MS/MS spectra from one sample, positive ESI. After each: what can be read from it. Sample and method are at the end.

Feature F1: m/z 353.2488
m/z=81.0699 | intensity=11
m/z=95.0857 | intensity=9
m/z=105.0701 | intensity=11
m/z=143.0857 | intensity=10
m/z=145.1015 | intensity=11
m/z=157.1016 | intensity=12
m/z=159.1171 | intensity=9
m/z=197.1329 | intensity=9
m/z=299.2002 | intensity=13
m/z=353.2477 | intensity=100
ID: Best ion formula, uncertain: C24H33O2+. Class: Steroids and steroid derivatives. May be an in-source fragment. Estimated probability 0.81. Retention 5.6 min.
Peaks:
- m/z 353.2477 C24H33O2+ (precursor)
- m/z 299.2002 C20H27O2+ (loss of C4H6)
- m/z 197.1329 C15H17+ (loss of C9H16O2)
- m/z 159.1171 C12H15+ (loss of C12H18O2)
- m/z 157.1016 C12H13+ (loss of C12H20O2)
- m/z 145.1015 C11H13+
- m/z 143.0857 C11H11+
- m/z 105.0701 C8H9+
- m/z 95.0857 C7H11+
- m/z 81.0699 C6H9+

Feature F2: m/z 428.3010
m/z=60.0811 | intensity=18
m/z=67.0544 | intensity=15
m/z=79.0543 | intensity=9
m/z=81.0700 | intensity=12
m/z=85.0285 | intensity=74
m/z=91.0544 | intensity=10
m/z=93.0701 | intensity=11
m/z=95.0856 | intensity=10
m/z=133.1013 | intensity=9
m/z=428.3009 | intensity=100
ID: Lipid: CAR 16:2;O2 (C23H41NO6, [M+H]+). Retention 5.6 min.
Peaks:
- m/z 428.3009 C23H42NO6+ (precursor)
- m/z 133.1013 C10H13+
- m/z 95.0856 C7H11+
- m/z 93.0701 C7H9+
- m/z 91.0544 C7H7+
- m/z 85.0285 C4H5O2+
- m/z 81.0700 C6H9+
- m/z 79.0543 C6H7+
- m/z 67.0544 C5H7+
- m/z 60.0811 C3H10N+

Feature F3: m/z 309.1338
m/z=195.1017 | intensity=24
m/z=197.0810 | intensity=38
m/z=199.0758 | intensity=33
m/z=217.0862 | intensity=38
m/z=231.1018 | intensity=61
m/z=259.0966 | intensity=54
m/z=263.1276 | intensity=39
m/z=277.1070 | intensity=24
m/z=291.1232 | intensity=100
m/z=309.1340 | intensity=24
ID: Ion C16H21O6+, likely [M+H]+ of C16H20O6; structure open. Class: Prenol lipids. Estimated probability 0.93. Retention 5.6 min.
Ranked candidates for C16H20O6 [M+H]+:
- COC1=C(OC)C(=O)C(CCC2(C)CCC(=O)O2)=C(C)C1=O (0.30)
- COC1=C(OC)C(=O)C(CC=C(C)CCC(=O)O)=C(C)C1=O (0.17)
- COCC12C(=O)C(OC)=CC(=O)C1CC=C(C)C2CC(=O)O (0.09)
- C=CCC1=C(C(C)(C)CC(=O)O)C(=O)C(OC)=C(OC)C1=O (0.04)
- none of these (0.40)
Peaks:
- m/z 309.1340 C16H21O6+ (precursor)
- m/z 291.1232 C16H19O5+ (loss of H2O)
- m/z 277.1070 C15H17O5+ (loss of CH4O)
- m/z 263.1276 C15H19O4+ (loss of CH2O2)
- m/z 259.0966 C15H15O4+ (loss of CH6O2)
- m/z 231.1018 C14H15O3+ (loss of C2H6O3)
- m/z 217.0862 C13H13O3+ (loss of C3H8O3)
- m/z 199.0758 C13H11O2+ (loss of C3H10O4)
- m/z 197.0810 C10H13O4+ (loss of C6H8O2)
- m/z 195.1017 C11H15O3+ (loss of C5H6O3)

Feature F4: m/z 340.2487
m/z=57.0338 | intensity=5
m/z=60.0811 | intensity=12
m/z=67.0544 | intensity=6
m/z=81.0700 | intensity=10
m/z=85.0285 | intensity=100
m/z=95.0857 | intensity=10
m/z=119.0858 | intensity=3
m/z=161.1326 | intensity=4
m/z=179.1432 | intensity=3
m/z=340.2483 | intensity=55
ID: acylcarnitine; CAR 12:2; C19H33NO4; [M+H]+. Retention 5.6 min.
Peaks:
- m/z 340.2483 C19H34NO4+ (precursor)
- m/z 95.0857 C7H11+
- m/z 85.0285 C4H5O2+
- m/z 81.0700 C6H9+
- m/z 67.0544 C5H7+
- m/z 60.0811 C3H10N+
- m/z 57.0338 C3H5O+

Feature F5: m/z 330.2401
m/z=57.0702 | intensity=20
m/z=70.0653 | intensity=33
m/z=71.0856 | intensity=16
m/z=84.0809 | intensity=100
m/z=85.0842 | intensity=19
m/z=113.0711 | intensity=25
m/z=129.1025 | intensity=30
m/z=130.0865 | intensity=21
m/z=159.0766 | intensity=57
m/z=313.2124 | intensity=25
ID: Ion C16H32N3O4+, likely [M+H]+ of C16H31N3O4; structure open. Estimated probability 0.93. Retention 5.8 min.
Ranked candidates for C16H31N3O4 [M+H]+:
- 5-(carbamoylamino)-2-(decanoylamino)pentanoic acid, CCCCCCCCCC(=O)NC(CCCNC(N)=O)C(=O)O (in silico) (0.13)
- none of these (0.87)
Peaks:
- m/z 313.2124 C16H29N2O4+ (loss of NH3)
- m/z 159.0766 C6H11N2O3+ (loss of C10H21NO)
- m/z 130.0865 C6H12NO2+
- m/z 129.1025 C6H13N2O+
- m/z 113.0711 C5H9N2O+
- m/z 84.0809 C5H10N+
- m/z 71.0856 C5H11+
- m/z 70.0653 C4H8N+
- m/z 57.0702 C4H9+

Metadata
Species: Mus musculus
Mass spectrometer: Q Exactive
Study: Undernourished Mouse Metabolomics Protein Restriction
